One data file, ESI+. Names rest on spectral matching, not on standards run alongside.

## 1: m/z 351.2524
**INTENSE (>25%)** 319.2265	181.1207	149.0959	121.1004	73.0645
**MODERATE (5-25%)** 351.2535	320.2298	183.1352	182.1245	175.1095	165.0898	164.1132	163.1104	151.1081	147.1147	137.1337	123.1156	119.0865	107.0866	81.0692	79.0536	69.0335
Ion formula C21H35O4+; adduct and structure open. It comes off at 250 s.
Assigned peaks: 69.0335: C4H5O+; 73.0645: C4H9O+; 79.0536: C6H7+; 81.0692: C6H9+; 121.1004: C9H13+; 123.1156: C9H15+; 149.0959: C10H13O+; 163.1104: C11H15O+; 165.0898: C10H13O2+; 181.1207: C11H17O2+; 319.2265: C20H31O3+; 351.2535: precursor

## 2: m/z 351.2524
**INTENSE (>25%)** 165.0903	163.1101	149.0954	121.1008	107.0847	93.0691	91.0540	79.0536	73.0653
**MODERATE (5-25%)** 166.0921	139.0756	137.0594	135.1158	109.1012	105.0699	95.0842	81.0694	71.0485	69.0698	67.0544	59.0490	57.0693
Ion C21H35O4+, likely [M+H]+ of C21H34O4; structure open. It comes off at 251 s.
Assigned peaks: 57.0693: C4H9+; 59.0490: C3H7O+; 67.0544: C5H7+; 69.0698: C5H9+; 71.0485: C4H7O+; 73.0653: C4H9O+; 79.0536: C6H7+; 81.0694: C6H9+; 91.0540: C7H7+; 93.0691: C7H9+; 95.0842: C7H11+; 105.0699: C8H9+; 107.0847: C8H11+; 109.1012: C8H13+; 121.1008: C9H13+; 135.1158: C10H15+; 137.0594: C8H9O2+; 139.0756: C8H11O2+; 149.0954: C10H13O+; 165.0903: C10H13O2+

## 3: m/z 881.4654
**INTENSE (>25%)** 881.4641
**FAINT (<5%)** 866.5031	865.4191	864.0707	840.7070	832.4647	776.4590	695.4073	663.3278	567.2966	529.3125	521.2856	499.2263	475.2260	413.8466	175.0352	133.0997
No confident match or formula. It comes off at 253 s.

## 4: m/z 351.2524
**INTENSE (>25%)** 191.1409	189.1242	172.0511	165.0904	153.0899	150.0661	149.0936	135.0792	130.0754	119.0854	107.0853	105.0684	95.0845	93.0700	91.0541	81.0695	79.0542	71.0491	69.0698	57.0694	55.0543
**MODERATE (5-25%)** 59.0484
Ion C21H35O4+, likely [M+H]+ of C21H34O4; structure open. It comes off at 244 s.
Chance of each structure for C21H34O4 [M+H]+: 10-Gingerol, CCCCCCCCCC(O)CC(=O)CCc1ccc(O)c(OC)c1, p=12%; not listed, p=88%
Assigned peaks: 55.0543: C4H7+; 57.0694: C4H9+; 59.0484: C3H7O+; 69.0698: C5H9+; 71.0491: C4H7O+; 79.0542: C6H7+; 81.0695: C6H9+; 91.0541: C7H7+; 93.0700: C7H9+; 95.0845: C7H11+; 107.0853: C8H11+; 119.0854: C9H11+; 135.0792: C9H11O+; 150.0661: C9H10O2+•; 153.0899: C9H13O2+; 165.0904: C10H13O2+

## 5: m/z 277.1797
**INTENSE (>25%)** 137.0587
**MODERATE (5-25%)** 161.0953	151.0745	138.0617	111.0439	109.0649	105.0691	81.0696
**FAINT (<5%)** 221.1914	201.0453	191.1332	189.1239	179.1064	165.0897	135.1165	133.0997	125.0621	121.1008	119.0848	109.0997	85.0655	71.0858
Ion formula C17H25O3+; adduct and structure open. It comes off at 259 s.
Assigned peaks: 71.0858: C5H11+; 81.0696: C6H9+; 105.0691: C8H9+; 109.0649: C7H9O+; 111.0439: C6H7O2+; 121.1008: C9H13+; 135.1165: C10H15+; 137.0587: C8H9O2+; 151.0745: C9H11O2+; 161.0953: C11H13O+; 179.1064: C11H15O2+

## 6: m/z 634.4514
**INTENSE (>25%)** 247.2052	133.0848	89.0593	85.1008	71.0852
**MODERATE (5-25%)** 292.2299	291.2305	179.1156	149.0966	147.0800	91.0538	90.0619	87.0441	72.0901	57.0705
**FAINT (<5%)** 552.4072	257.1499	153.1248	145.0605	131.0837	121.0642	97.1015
Level 3: C33H60O10 | [M+NH4]+ | Nonoxynol-9 or isomer | C(CCCC)CCCCc1ccc(OCCOCCOCCOCCOCCOCCOCCOCCOCCO)cc1. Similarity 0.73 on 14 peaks. It comes off at 249 s.
Assigned peaks: 57.0705: C4H9+; 71.0852: C5H11+; 85.1008: C6H13+; 87.0441: C4H7O2+; 89.0593: C4H9O2+; 91.0538: C7H7+; 121.0642: C8H9O+; 133.0848: C6H13O3+; 147.0800: C10H11O+; 247.2052: C17H27O+; 291.2305: C19H31O2+

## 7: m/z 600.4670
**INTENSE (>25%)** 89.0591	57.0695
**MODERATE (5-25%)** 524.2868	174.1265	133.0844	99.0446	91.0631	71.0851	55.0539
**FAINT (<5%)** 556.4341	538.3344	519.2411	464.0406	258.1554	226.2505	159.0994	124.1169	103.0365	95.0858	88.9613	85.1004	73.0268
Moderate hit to Polidocanol, CCCCCCCCCCCCOCCOCCOCCOCCOCCOCCOCCOCCOCCO; C30H62O10 as [M+NH4]+. The formula is firmer than the structure. Chain isomers are possible. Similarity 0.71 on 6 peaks. It comes off at 273 s.
Assigned peaks: 57.0695: C4H9+; 71.0851: C5H11+; 85.1004: C6H13+; 89.0591: C4H9O2+

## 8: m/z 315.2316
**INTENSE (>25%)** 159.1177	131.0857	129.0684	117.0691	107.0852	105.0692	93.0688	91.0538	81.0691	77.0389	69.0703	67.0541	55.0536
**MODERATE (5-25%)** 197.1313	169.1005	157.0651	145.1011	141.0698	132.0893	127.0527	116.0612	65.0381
Ion formula C21H31O2+; adduct and structure open. It comes off at 268 s.
Assigned peaks: 55.0536: C4H7+; 65.0381: C5H5+; 67.0541: C5H7+; 69.0703: C5H9+; 77.0389: C6H5+; 81.0691: C6H9+; 91.0538: C7H7+; 93.0688: C7H9+; 105.0692: C8H9+; 107.0852: C8H11+; 116.0612: C9H8+•; 117.0691: C9H9+; 131.0857: C10H11+; 141.0698: C11H9+; 145.1011: C11H13+; 157.0651: C11H9O+; 169.1005: C13H13+; 197.1313: C15H17+

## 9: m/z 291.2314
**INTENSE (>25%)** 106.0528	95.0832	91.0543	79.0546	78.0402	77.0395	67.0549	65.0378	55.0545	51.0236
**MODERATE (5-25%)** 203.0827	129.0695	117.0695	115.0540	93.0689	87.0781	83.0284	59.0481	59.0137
Ion formula C19H31O2+; adduct and structure open. Possibly formed in the source. It comes off at 269 s.
Assigned peaks: 51.0236: C4H3+; 55.0545: C4H7+; 59.0481: C3H7O+; 65.0378: C5H5+; 67.0549: C5H7+; 79.0546: C6H7+; 91.0543: C7H7+; 93.0689: C7H9+; 115.0540: C9H7+; 117.0695: C9H9+; 129.0695: C10H9+

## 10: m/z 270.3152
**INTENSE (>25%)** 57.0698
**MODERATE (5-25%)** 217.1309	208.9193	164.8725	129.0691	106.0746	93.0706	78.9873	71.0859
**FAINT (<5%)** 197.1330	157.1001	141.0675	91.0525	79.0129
Ion formula C18H40N+; adduct and structure open. It comes off at 241 s.
Assigned peaks: 57.0698: C4H9+; 71.0859: C5H11+

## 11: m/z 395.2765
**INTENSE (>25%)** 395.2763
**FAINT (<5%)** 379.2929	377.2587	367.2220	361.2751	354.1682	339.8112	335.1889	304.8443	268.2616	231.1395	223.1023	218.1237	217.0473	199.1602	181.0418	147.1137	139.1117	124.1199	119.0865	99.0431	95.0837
Unassigned. It comes off at 239 s.

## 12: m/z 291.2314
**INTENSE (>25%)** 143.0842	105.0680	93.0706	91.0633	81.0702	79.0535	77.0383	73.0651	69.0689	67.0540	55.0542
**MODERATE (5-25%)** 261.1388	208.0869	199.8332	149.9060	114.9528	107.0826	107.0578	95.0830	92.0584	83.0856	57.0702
Ion formula C19H31O2+; adduct and structure open. Possibly formed in the source. It comes off at 269 s.
Assigned peaks: 55.0542: C4H7+; 57.0702: C4H9+; 67.0540: C5H7+; 69.0689: C5H9+; 73.0651: C4H9O+; 77.0383: C6H5+; 79.0535: C6H7+; 81.0702: C6H9+; 83.0856: C6H11+; 143.0842: C11H11+

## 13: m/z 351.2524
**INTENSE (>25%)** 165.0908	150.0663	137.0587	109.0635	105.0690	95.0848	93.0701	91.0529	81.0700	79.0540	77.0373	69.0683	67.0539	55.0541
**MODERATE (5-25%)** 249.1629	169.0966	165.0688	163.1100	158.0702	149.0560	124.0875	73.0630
Ion formula C21H35O4+; adduct and structure open. It comes off at 254 s.
Assigned peaks: 55.0541: C4H7+; 67.0539: C5H7+; 77.0373: C6H5+; 79.0540: C6H7+; 81.0700: C6H9+; 91.0529: C7H7+; 93.0701: C7H9+; 95.0848: C7H11+; 105.0690: C8H9+; 109.0635: C7H9O+; 137.0587: C8H9O2+; 150.0663: C9H10O2+•; 165.0688: C13H9+; 165.0908: C10H13O2+; 249.1629: C19H21+

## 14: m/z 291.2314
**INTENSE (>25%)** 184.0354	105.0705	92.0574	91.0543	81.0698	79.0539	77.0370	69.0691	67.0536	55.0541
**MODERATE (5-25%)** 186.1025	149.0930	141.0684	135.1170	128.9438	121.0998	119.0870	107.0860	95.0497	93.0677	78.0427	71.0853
Ion formula C19H31O2+; adduct and structure open. Possibly formed in the source. It comes off at 274 s.
Assigned peaks: 55.0541: C4H7+; 67.0536: C5H7+; 69.0691: C5H9+; 71.0853: C5H11+; 79.0539: C6H7+; 81.0698: C6H9+; 91.0543: C7H7+; 95.0497: C6H7O+; 107.0860: C8H11+; 121.0998: C9H13+; 135.1170: C10H15+; 141.0684: C11H9+

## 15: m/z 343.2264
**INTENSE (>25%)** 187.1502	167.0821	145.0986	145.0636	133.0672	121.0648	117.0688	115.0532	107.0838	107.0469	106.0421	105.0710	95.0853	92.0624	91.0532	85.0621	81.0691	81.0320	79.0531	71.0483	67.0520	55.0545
Ion formula C22H31O3+; adduct and structure open. It comes off at 272 s.
Assigned peaks: 55.0545: C4H7+; 71.0483: C4H7O+; 79.0531: C6H7+; 81.0691: C6H9+; 91.0532: C7H7+; 92.0624: C7H8+•; 95.0853: C7H11+; 115.0532: C9H7+; 117.0688: C9H9+; 121.0648: C8H9O+; 145.0636: C10H9O+

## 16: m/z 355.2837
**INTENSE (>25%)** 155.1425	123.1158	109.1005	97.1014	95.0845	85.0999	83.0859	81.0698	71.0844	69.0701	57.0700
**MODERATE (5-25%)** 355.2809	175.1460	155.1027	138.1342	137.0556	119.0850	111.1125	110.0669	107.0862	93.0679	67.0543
Ion formula C21H39O4+; adduct and structure open. It comes off at 248 s.
Assigned peaks: 57.0700: C4H9+; 67.0543: C5H7+; 69.0701: C5H9+; 71.0844: C5H11+; 81.0698: C6H9+; 83.0859: C6H11+; 85.0999: C6H13+; 95.0845: C7H11+; 97.1014: C7H13+; 109.1005: C8H13+; 119.0850: C9H11+; 123.1158: C9H15+; 155.1425: C10H19O+; 355.2809: precursor

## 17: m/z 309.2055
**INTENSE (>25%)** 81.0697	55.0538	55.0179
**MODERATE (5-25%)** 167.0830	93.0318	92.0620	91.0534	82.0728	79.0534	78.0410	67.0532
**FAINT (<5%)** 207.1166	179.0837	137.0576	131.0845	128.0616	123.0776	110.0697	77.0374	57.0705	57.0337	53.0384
Ion formula C18H29O4+; adduct and structure open. It comes off at 258 s.
Assigned peaks: 53.0384: C4H5+; 55.0179: C3H3O+; 55.0538: C4H7+; 57.0337: C3H5O+; 67.0532: C5H7+; 79.0534: C6H7+; 81.0697: C6H9+; 91.0534: C7H7+; 131.0845: C10H11+; 207.1166: C16H15+

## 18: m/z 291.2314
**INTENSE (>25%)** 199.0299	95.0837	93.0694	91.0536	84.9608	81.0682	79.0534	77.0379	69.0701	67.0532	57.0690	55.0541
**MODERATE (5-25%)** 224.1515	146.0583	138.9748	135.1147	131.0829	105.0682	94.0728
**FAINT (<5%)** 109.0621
Ion formula C19H31O2+; adduct and structure open. Possibly formed in the source. It comes off at 270 s.
Assigned peaks: 55.0541: C4H7+; 57.0690: C4H9+; 67.0532: C5H7+; 69.0701: C5H9+; 77.0379: C6H5+; 79.0534: C6H7+; 91.0536: C7H7+; 93.0694: C7H9+

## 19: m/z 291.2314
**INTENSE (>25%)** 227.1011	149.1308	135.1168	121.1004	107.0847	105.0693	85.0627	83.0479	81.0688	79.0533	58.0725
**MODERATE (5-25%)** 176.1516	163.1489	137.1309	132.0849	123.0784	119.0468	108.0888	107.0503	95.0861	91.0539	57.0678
Ion formula C19H31O2+; adduct and structure open. Possibly formed in the source. It comes off at 270 s.
Assigned peaks: 79.0533: C6H7+; 81.0688: C6H9+; 83.0479: C5H7O+; 91.0539: C7H7+; 95.0861: C7H11+; 105.0693: C8H9+; 107.0847: C8H11+; 121.1004: C9H13+; 135.1168: C10H15+

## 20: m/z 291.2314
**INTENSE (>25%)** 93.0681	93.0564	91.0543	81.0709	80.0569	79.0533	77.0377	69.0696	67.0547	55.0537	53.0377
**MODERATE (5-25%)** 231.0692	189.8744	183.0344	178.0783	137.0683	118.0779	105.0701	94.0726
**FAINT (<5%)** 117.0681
Ion formula C19H31O2+; adduct and structure open. Possibly formed in the source. It comes off at 270 s.
Assigned peaks: 53.0377: C4H5+; 55.0537: C4H7+; 67.0547: C5H7+; 69.0696: C5H9+; 77.0377: C6H5+; 79.0533: C6H7+; 91.0543: C7H7+; 105.0701: C8H9+

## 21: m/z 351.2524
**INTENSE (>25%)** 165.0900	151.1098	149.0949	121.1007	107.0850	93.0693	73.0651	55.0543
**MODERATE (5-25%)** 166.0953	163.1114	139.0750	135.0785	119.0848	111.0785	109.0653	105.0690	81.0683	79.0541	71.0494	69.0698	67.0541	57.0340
Ion C21H35O4+, likely [M+H]+ of C21H34O4; structure open. It comes off at 250 s.
Assigned peaks: 55.0543: C4H7+; 57.0340: C3H5O+; 67.0541: C5H7+; 69.0698: C5H9+; 71.0494: C4H7O+; 73.0651: C4H9O+; 79.0541: C6H7+; 93.0693: C7H9+; 105.0690: C8H9+; 107.0850: C8H11+; 109.0653: C7H9O+; 119.0848: C9H11+; 121.1007: C9H13+; 139.0750: C8H11O2+; 149.0949: C10H13O+; 163.1114: C11H15O+; 165.0900: C10H13O2+

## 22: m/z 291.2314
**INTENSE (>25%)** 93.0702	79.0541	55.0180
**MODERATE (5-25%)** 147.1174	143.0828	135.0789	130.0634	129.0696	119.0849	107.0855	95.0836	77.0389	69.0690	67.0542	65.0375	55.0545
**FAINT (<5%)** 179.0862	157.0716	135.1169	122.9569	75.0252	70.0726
Ion formula C19H31O2+; adduct and structure open. Possibly formed in the source. It comes off at 273 s.
Assigned peaks: 55.0180: C3H3O+; 55.0545: C4H7+; 65.0375: C5H5+; 67.0542: C5H7+; 69.0690: C5H9+; 77.0389: C6H5+; 79.0541: C6H7+; 93.0702: C7H9+; 107.0855: C8H11+; 119.0849: C9H11+; 129.0696: C10H9+; 135.1169: C10H15+

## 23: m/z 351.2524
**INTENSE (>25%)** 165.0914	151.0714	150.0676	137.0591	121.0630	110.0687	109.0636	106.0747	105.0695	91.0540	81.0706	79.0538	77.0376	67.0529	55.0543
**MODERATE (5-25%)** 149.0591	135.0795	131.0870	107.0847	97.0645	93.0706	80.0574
Ion formula C21H35O4+; adduct and structure open. It comes off at 253 s.
Assigned peaks: 55.0543: C4H7+; 77.0376: C6H5+; 79.0538: C6H7+; 81.0706: C6H9+; 91.0540: C7H7+; 97.0645: C6H9O+; 105.0695: C8H9+; 107.0847: C8H11+; 109.0636: C7H9O+; 135.0795: C9H11O+; 137.0591: C8H9O2+; 149.0591: C9H9O2+; 150.0676: C9H10O2+•

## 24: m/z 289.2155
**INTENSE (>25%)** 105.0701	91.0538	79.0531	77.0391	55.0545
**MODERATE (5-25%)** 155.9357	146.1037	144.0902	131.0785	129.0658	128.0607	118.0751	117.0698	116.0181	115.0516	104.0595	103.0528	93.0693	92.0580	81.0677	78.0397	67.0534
Ion formula C19H29O2+; adduct and structure open. It comes off at 238 s.
Assigned peaks: 55.0545: C4H7+; 67.0534: C5H7+; 77.0391: C6H5+; 79.0531: C6H7+; 91.0538: C7H7+; 93.0693: C7H9+; 105.0701: C8H9+; 117.0698: C9H9+; 128.0607: C10H8+•

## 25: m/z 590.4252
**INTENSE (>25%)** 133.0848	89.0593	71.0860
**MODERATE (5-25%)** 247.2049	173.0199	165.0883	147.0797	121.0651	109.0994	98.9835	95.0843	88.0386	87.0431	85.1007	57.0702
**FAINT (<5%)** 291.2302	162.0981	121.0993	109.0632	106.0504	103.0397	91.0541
Ion formula C31H60NO9+; adduct and structure open. It comes off at 255 s.
Assigned peaks: 57.0702: C4H9+; 71.0860: C5H11+; 85.1007: C6H13+; 87.0431: C4H7O2+; 91.0541: C7H7+; 95.0843: C7H11+; 121.0651: C8H9O+; 147.0797: C10H11O+; 247.2049: C17H27O+; 291.2302: C19H31O2+

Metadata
Sample origin: Tunicata
MS platform: 6545 Q-TOF LC/MS
Study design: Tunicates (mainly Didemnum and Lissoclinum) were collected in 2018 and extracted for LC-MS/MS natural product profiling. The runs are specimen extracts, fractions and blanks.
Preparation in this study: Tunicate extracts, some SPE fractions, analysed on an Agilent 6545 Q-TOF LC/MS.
Method: Agilent 6545 Q-TOF LC/MS
Material: tunicate
Data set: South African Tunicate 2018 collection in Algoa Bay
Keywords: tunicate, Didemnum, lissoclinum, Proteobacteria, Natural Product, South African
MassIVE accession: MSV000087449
